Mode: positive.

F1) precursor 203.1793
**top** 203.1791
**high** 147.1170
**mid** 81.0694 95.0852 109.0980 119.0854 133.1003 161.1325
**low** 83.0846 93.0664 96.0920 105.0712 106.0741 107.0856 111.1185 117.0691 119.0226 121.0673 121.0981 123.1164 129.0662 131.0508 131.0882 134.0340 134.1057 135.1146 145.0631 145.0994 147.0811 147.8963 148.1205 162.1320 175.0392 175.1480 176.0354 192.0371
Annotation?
Main product ions: 161.1325 C12H17+, 147.1170 C11H15+, 133.1003 C10H13+, 119.0854 C9H11+, 95.0852 C7H11+, 81.0694 C6H9+. Ion formula C15H23+; adduct and structure open. Retention time: 8.0 min.

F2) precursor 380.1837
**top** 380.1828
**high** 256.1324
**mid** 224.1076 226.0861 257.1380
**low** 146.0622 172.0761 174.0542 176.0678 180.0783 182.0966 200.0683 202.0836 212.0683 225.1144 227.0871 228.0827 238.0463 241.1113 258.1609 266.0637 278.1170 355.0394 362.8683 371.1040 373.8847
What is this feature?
Assigned ions: 226.0861 C14H12NO2+, 224.1076 C15H14NO+. Likely formula C21H27NO4 ([M+Na]+, ion C21H27NNaO4+). Class: Quinolines and derivatives. Retention time: 7.5 min.

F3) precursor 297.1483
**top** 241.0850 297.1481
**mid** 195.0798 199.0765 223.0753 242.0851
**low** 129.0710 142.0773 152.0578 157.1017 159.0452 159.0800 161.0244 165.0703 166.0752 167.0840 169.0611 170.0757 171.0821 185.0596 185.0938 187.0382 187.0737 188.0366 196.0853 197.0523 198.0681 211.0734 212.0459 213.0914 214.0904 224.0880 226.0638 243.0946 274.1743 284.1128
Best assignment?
Main product ions: 241.0850 C15H13O3+, 223.0753 C15H11O2+, 213.0914 C14H13O2+, 199.0765 C13H11O2+, 195.0798 C14H11O+, 165.0703 C13H9+. Ion formula C19H21O3+; adduct and structure open. Retention time: 7.9 min.

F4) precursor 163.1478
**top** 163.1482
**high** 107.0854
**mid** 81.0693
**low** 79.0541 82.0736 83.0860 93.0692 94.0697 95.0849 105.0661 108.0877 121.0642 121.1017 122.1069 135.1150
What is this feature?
Fragment formulas: 121.1017 C9H13+, 107.0854 C8H11+, 95.0849 C7H11+, 93.0692 C7H9+, 81.0693 C6H9+. Ion formula C12H19+; adduct and structure open. Retention time: 8.0 min.

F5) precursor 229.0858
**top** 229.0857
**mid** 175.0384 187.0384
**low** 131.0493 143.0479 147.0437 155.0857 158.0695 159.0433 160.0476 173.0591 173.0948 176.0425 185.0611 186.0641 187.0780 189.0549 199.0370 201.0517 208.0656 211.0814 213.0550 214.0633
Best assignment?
Fragment formulas: 213.0550 C13H9O3+, 187.0384 C11H7O3+, 175.0384 C10H7O3+, 173.0591 C11H9O2+, 159.0433 C10H7O2+, 131.0493 C9H7O+. Ion formula C14H13O3+; adduct and structure open. Possibly formed in the source. Retention time: 7.7 min.

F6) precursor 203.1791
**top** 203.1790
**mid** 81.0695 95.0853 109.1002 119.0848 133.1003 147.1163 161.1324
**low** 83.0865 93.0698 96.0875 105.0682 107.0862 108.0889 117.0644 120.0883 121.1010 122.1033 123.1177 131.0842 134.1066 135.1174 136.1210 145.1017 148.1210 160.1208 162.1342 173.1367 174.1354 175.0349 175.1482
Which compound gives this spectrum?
Fragment formulas: 147.1163 C11H15+, 133.1003 C10H13+, 119.0848 C9H11+, 95.0853 C7H11+. Ion formula C15H23+; adduct and structure open. Retention time: 8.0 min.

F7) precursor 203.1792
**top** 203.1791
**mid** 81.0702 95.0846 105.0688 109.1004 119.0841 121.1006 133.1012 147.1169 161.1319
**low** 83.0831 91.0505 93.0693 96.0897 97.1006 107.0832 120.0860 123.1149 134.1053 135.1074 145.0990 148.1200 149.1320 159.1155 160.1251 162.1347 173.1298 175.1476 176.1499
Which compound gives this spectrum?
Fragments: 147.1169 C11H15+, 133.1012 C10H13+, 119.0841 C9H11+. Ion formula C15H23+; adduct and structure open. Retention time: 8.1 min.

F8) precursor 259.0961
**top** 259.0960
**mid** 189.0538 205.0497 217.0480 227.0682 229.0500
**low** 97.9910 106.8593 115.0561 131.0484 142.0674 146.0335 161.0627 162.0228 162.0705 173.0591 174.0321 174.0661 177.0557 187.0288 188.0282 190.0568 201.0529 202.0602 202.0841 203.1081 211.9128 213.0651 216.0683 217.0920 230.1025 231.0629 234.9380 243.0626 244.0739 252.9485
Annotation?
Main product ions: 229.0500 C13H9O4+, 227.0682 C14H11O3+, 217.0480 C12H9O4+, 205.0497 C11H9O4+, 189.0538 C11H9O3+, 177.0557 C10H9O3+. Likely formula C15H14O4 ([M+H]+, ion C15H15O4+). Retention time: 8.1 min.
Possible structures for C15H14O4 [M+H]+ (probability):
  5-Methoxyseselin, COc1cc2c(c3oc(=O)ccc13)C=CC(C)(C)O2, p=24%
  Xanthoxyletin, COc1c2c(cc3oc(=O)ccc13)OC(C)(C)C=C2, p=6%
  something else, p=70%

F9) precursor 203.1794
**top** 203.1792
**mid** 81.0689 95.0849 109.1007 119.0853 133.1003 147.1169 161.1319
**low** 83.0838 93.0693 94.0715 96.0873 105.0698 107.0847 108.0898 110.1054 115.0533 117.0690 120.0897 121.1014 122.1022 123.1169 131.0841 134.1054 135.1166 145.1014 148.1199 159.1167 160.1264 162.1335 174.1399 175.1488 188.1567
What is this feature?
Ion formula C15H23+; adduct and structure open. Retention time: 8.0 min.

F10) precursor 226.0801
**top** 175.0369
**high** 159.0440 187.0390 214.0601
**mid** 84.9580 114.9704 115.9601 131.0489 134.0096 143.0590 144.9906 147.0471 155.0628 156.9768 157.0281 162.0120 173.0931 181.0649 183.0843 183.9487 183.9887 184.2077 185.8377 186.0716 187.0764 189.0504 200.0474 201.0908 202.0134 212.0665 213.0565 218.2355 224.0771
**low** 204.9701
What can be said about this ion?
Unassigned. Retention time: 7.6 min.

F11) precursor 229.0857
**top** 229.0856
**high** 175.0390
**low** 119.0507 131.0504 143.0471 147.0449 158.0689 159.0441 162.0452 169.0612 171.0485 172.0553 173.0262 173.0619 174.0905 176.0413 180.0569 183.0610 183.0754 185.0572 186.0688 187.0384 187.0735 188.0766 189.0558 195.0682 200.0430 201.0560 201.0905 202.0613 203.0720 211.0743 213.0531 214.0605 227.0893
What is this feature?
Assigned ions: 201.0560 C12H9O3+, 189.0558 C11H9O3+, 187.0384 C11H7O3+, 175.0390 C10H7O3+, 159.0441 C10H7O2+, 147.0449 C9H7O2+. Likely formula C14H12O3 ([M+H]+, ion C14H13O3+). Retention time: 8.2 min.
Possible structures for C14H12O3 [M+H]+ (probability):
  Seselin, CC1(C)C=Cc2c(ccc3ccc(=O)oc23)O1, p=19%
  Xanthyletin, CC1(C)C=Cc2cc3ccc(=O)oc3cc2O1, p=11%
  something else, p=70%

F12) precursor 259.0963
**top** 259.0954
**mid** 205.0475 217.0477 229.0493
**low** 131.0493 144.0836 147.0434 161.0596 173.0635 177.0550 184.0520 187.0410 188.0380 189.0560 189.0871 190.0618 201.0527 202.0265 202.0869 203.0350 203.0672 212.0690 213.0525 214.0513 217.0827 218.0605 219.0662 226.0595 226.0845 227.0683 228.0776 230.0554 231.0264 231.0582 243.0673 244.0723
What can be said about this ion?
Fragment formulas: 229.0493 C13H9O4+, 205.0475 C11H9O4+. Ion formula C15H15O4+; adduct and structure open. Retention time: 7.6 min.

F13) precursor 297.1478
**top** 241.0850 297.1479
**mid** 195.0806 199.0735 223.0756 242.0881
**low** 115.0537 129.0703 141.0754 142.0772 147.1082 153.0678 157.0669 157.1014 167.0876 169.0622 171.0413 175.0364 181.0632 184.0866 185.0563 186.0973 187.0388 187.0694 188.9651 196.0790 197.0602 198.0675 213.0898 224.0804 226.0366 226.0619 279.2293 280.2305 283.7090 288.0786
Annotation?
Fragment formulas: 241.0850 C15H13O3+, 223.0756 C15H11O2+, 199.0735 C13H11O2+, 195.0806 C14H11O+, 187.0388 C11H7O3+. Ion formula C19H21O3+; adduct and structure open. Retention time: 7.9 min.

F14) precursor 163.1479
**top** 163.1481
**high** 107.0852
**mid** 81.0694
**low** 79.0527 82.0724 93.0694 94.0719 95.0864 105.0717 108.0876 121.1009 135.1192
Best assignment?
Fragment formulas: 121.1009 C9H13+, 107.0852 C8H11+, 81.0694 C6H9+. Ion formula C12H19+; adduct and structure open. Retention time: 8.0 min.

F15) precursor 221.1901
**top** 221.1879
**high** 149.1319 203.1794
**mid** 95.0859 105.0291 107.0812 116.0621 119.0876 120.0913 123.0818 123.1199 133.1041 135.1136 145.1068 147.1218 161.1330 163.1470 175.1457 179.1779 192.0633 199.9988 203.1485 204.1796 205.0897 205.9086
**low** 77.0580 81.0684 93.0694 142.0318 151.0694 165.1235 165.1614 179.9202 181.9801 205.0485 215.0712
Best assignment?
Peaks explained: 203.1794 C15H23+, 179.1779 C13H23+, 163.1470 C12H19+, 161.1330 C12H17+, 149.1319 C11H17+, 95.0859 C7H11+. Ion formula C15H25O+; adduct and structure open. Class: Prenol lipids. Retention time: 7.4 min.

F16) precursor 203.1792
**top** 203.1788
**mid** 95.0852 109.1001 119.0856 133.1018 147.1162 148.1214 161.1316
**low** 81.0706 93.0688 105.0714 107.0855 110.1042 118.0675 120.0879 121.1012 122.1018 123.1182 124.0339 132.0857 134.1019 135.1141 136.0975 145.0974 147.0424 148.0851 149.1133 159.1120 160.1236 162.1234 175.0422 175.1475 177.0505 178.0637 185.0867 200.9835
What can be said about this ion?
Fragment formulas: 147.1162 C11H15+, 133.1018 C10H13+, 119.0856 C9H11+, 95.0852 C7H11+. Ion formula C15H23+; adduct and structure open. Retention time: 8.1 min.

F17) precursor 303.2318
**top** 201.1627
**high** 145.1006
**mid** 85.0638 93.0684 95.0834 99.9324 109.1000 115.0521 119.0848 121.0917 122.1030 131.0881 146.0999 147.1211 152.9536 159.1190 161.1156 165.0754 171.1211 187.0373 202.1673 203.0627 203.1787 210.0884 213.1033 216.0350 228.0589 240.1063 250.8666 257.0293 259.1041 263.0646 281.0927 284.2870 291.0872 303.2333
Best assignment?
Fragments: 203.1787 C15H23+, 201.1627 C15H21+, 145.1006 C11H13+, 119.0848 C9H11+, 109.1000 C8H13+, 85.0638 C5H9O+. Ion formula C20H31O2+; adduct and structure open. Retention time: 7.9 min.

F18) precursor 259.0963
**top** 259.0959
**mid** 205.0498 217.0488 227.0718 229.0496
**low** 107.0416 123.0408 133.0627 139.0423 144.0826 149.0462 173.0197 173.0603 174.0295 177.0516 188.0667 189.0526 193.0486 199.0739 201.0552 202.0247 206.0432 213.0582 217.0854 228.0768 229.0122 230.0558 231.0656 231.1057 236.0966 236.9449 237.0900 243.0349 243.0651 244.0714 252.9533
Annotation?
Fragment formulas: 229.0496 C13H9O4+, 227.0718 C14H11O3+, 217.0488 C12H9O4+, 205.0498 C11H9O4+, 201.0552 C12H9O3+, 189.0526 C11H9O3+. Ion formula C15H15O4+; adduct and structure open. Retention time: 8.1 min.

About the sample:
Sample origin: Citrus sinensis
Instrument: maXis 4G
Preparation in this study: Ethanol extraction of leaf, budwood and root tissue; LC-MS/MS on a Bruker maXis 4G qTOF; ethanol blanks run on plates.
This injection: health: Sick; genotype: rootstock Swingle; setting: orchard grove; disease rating: 5; extract: ethanol; strain: Valencia scion; material: Roots
Dataset: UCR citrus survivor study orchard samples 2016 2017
